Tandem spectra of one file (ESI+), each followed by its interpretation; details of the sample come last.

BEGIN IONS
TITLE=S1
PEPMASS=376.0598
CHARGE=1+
70.066 21 C4H8N+
72.082 6
84.045 2
84.081 17
86.097 35
89.060 6
102.055 2
110.072 5 C5H8N3+
114.067 5 C4H8N3O+
116.071 28
120.081 24 C8H10N+
129.103 9
130.087 5
133.086 3
153.012 10 C6H5N2OS+
156.077 3
160.039 2
161.047 18 C9H7NO2+•
162.055 53 C9H8NO2+
171.023 49 C6H7N2O2S+
188.035 10
189.042 5
207.053 7
211.145 2
233.165 12
255.102 2
263.140 3
295.097 12 C16H13N3O3+•
297.113 3
312.044 38 C15H10N3O3S+ (CH2O2 + H2O lost)
312.122 6
313.108 7
330.055 100 C15H12N3O4S+ (CH2O2 lost)
330.134 8
340.040 3
358.049 8 C16H12N3O5S+ (H2O lost)
END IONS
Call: Ion C16H14N3O6S+; neutral C16H13N3O6S, RDBE 12; structure open. Eluted at 557 s.

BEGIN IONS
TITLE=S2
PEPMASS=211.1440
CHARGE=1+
67.055 1 C5H7+
69.071 1 C5H9+
70.066 1 C4H8N+
71.050 1 C4H7O+
79.055 1 C6H7+
81.071 1 C6H9+
84.082 2 C5H10N+
91.055 1 C7H7+
93.070 1 C7H9+
95.050 1 C6H7O+
95.086 1 C7H11+
97.077 11 C5H9N2+
105.034 11 C7H5O+
105.070 1 C8H9+
107.086 1 C8H11+
109.065 1 C7H9O+
109.077 1 C6H9N2+
109.102 1 C8H13+
119.086 1 C9H11+ (C2H8N2O2 lost)
131.086 1 C10H11+ (CH8N2O2 lost)
133.101 4 C10H13+ (CH6N2O2 lost)
147.117 1
151.112 1 C10H15O+ (CH4N2O lost)
164.144 4
165.091 1 C10H13O2+ (CH6N2 lost)
165.140 1 C10H17N2+ (CH2O2 lost)
174.157 1
175.087 1
175.112 1
178.141 1
193.099 1
193.123 1
211.145 100 precursor
END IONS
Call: Composition C11H19N2O2+; not identified further. Possibly formed in the source. Eluted at 557 s.

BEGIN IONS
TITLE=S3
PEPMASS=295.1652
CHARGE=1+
58.066 1
70.066 100 C4H8N+
72.082 2
82.066 1
84.045 2
84.081 7 C5H10N+
86.097 3
100.076 7 C5H10NO+
107.050 9 C7H7O+
110.072 2
112.076 61 C6H10NO+
116.071 2
120.081 5 C8H10N+
129.103 24 C6H13N2O+
130.087 3
134.081 2
136.062 6
136.076 3
147.113 1
150.078 51
156.077 1
162.041 4
166.050 12 C8H8NO3+
166.086 3
206.118 2
218.118 19 C13H16NO2+ (C2H7NO2 lost)
231.113 8 C13H15N2O2+ (C2H8O2 lost)
235.144 4 C13H19N2O2+ (C2H4O2 lost)
250.144 2
277.155 24 C15H21N2O3+ (H2O lost)
295.167 8 precursor
END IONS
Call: Composition C15H23N2O4+; not identified further. Eluted at 559 s.

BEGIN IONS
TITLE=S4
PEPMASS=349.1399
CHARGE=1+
60.045 5 C2H6NO+
70.066 11 C4H8N+
72.082 6 C4H10N+
82.066 4 C5H8N+
84.081 19 C5H10N+
86.097 12 C5H12N+
94.066 3
110.072 7
114.067 16
116.071 9 C5H10NO2+
120.081 5 C8H10N+
122.060 19 C7H8NO+
129.102 4
130.087 5 C6H12NO2+
140.071 94 C7H10NO2+
141.079 3
142.087 4
146.060 48 C9H8NO+
148.076 12 C9H10NO+
154.087 4
156.077 6
164.071 5 C9H10NO2+
190.050 100 C10H8NO3+
191.054 3
192.066 21 C10H10NO3+
204.103 4
208.061 5 C10H10NO4+
267.150 3
285.160 7
286.106 3
289.119 7 C15H17N2O4+ (C2H4O2 lost)
307.129 3
313.119 9 C17H17N2O4+ (2 H2O lost)
331.131 17 C17H19N2O5+ (H2O lost)
331.167 5
349.144 21 precursor
END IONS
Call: Likely formula C17H20N2O6 ([M+H]+, ion C17H21N2O6+). Eluted at 562 s.

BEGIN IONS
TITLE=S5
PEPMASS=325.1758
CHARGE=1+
70.066 5 C4H8N+
72.045 2
72.082 5 C4H10N+
84.082 10 C5H10N+
86.097 7 C5H12N+
104.108 4
110.072 4
114.068 2
114.092 100 C6H12NO+
116.071 4
120.081 2
130.066 2
130.087 2
132.077 3
132.102 2
136.076 8 C8H10NO+
148.112 2
153.055 2
156.077 3
158.060 2
162.058 2
165.055 7 C9H9O3+
175.087 12 C10H11N2O+
177.055 3
180.066 2
184.074 5
192.066 2
195.065 3
208.029 7
225.135 2
263.176 2
265.071 2
279.113 2
279.137 3
307.165 11 C16H23N2O4+ (H2O lost)
325.178 7 precursor
END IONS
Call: Best ion formula, uncertain: C16H25N2O5+. Eluted at 562 s.

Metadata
Organism: Mus musculus
MS platform: Q-Exactive
Study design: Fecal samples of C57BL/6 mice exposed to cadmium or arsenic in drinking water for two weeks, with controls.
This injection: method: nanoLC Q-Exactive positive DDA; material: feces; medium: drinking water; strain: C57BL/6; time: 2 weeks exposure
Title: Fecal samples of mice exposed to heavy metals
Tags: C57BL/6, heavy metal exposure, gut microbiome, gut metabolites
